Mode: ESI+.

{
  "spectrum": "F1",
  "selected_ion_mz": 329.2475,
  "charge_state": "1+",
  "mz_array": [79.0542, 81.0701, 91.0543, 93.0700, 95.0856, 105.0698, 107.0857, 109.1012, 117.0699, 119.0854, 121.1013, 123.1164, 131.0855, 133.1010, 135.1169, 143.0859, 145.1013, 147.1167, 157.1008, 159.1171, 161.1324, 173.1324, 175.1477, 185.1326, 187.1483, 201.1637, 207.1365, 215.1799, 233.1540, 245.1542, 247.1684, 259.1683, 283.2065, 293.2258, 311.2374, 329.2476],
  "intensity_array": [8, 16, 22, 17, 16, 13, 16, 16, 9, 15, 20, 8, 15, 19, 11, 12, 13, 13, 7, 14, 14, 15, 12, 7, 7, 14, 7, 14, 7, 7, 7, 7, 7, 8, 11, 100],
  "assignment": ["C6H7+", "C6H9+", "C7H7+", "C7H9+", "C7H11+", "C8H9+", "C8H11+", "C8H13+", "C9H9+", "C9H11+", "C9H13+", "C9H15+", "C10H11+", "C10H13+", "C10H15+", "C11H11+", "C11H13+", "C11H15+", "C12H13+", "C12H15+", "C12H17+", "C13H17+", "C13H19+", "C14H17+", "C14H19+", "C15H21+", "", "C16H23+", "C15H21O2+ (loss of C7H12)", "C16H21O2+ (loss of C6H12)", "C16H23O2+ (loss of C6H10)", "C17H23O2+ (loss of C5H10)", "C20H27O+ (loss of C2H6O)", "C22H29+ (loss of 2 H2O)", "C22H31O+ (loss of H2O)", "precursor"]
}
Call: The ion is C22H33O2+. tR 405 s.

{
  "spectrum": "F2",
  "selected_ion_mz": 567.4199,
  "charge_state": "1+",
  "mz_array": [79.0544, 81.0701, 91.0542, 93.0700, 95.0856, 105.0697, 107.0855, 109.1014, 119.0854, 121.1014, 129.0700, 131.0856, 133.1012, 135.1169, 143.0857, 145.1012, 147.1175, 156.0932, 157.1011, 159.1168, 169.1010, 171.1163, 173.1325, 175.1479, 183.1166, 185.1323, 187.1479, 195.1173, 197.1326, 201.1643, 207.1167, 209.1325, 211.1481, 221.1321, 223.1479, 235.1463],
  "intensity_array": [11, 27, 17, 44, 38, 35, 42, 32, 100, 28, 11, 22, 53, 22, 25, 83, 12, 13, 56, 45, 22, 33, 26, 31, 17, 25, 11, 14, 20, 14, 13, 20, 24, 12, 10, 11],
  "assignment": ["C6H7+", "C6H9+", "C7H7+", "C7H9+", "C7H11+", "C8H9+", "C8H11+", "C8H13+", "C9H11+", "C9H13+", "C10H9+", "C10H11+", "C10H13+", "C10H15+", "C11H11+", "C11H13+", "C11H15+", "C12H12+•", "C12H13+", "C12H15+", "C13H13+", "C13H15+", "C13H17+", "C13H19+", "C14H15+", "C14H17+", "C14H19+", "C15H15+", "C15H17+", "C15H21+", "C16H15+", "C16H17+", "C16H19+", "C17H17+", "C17H19+", ""]
}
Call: Likely formula C40H54O2 ([M+H]+, ion C40H55O2+). tR 417 s.
Ranked candidates for C40H54O2 [M+H]+: Diatoxanthin, CC(C#CC1=C(C)CC(O)CC1(C)C)=CC=CC(C)=CC=CC=C(C)C=CC=C(C)C=CC1=C(C)CC(O)CC1(C)C, p=11%; none of these, p=89%

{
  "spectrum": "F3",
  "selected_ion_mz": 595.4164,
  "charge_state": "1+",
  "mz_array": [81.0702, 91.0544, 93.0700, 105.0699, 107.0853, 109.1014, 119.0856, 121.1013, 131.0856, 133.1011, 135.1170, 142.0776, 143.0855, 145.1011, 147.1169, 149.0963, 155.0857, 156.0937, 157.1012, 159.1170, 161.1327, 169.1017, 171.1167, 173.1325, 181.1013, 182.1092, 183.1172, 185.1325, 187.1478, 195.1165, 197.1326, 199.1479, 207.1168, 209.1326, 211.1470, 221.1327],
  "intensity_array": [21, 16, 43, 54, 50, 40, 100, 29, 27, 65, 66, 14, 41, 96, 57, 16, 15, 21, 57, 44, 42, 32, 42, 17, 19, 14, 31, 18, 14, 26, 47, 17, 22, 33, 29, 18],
  "assignment": ["C6H9+", "", "C7H9+", "C8H9+", "C8H11+", "C8H13+", "C9H11+", "C9H13+", "C10H11+", "C10H13+", "C10H15+", "", "C11H11+", "C11H13+", "C11H15+", "", "", "", "C12H13+", "C12H15+", "C12H17+", "C13H13+", "C13H15+", "C13H17+", "C14H13+", "", "C14H15+", "C14H17+", "C14H19+", "C15H15+", "C15H17+", "C15H19+", "C16H15+", "C16H17+", "", "C17H17+"]
}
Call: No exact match. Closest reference: Astaxanthin, CC(C=CC=C(C)C=CC1C(C)C(=O)C(=O)CC1(C)C)=CC=CC=C(C)C=CC=C(C)C=CC1C(C)C(=O)C(=O)CC1(C)C ([M+H]+ 597.3938), shifted by -1.9793 (+CH2 -O). So [M+H]+ of C41H54O3. The link is tentative. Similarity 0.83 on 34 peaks. tR 420 s.

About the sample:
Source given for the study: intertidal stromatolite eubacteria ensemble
Mass spectrometer: Q Exactive
Study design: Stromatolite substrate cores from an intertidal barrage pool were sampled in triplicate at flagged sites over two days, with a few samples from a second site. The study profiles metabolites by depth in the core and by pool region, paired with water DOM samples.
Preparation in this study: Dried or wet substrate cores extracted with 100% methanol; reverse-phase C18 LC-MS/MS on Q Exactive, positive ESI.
Extract: methanol (100%)
Time: day 1
Core depth: top
Material: stromatolite substrate core
Method: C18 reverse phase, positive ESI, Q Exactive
Setting: Middle of pool
Study: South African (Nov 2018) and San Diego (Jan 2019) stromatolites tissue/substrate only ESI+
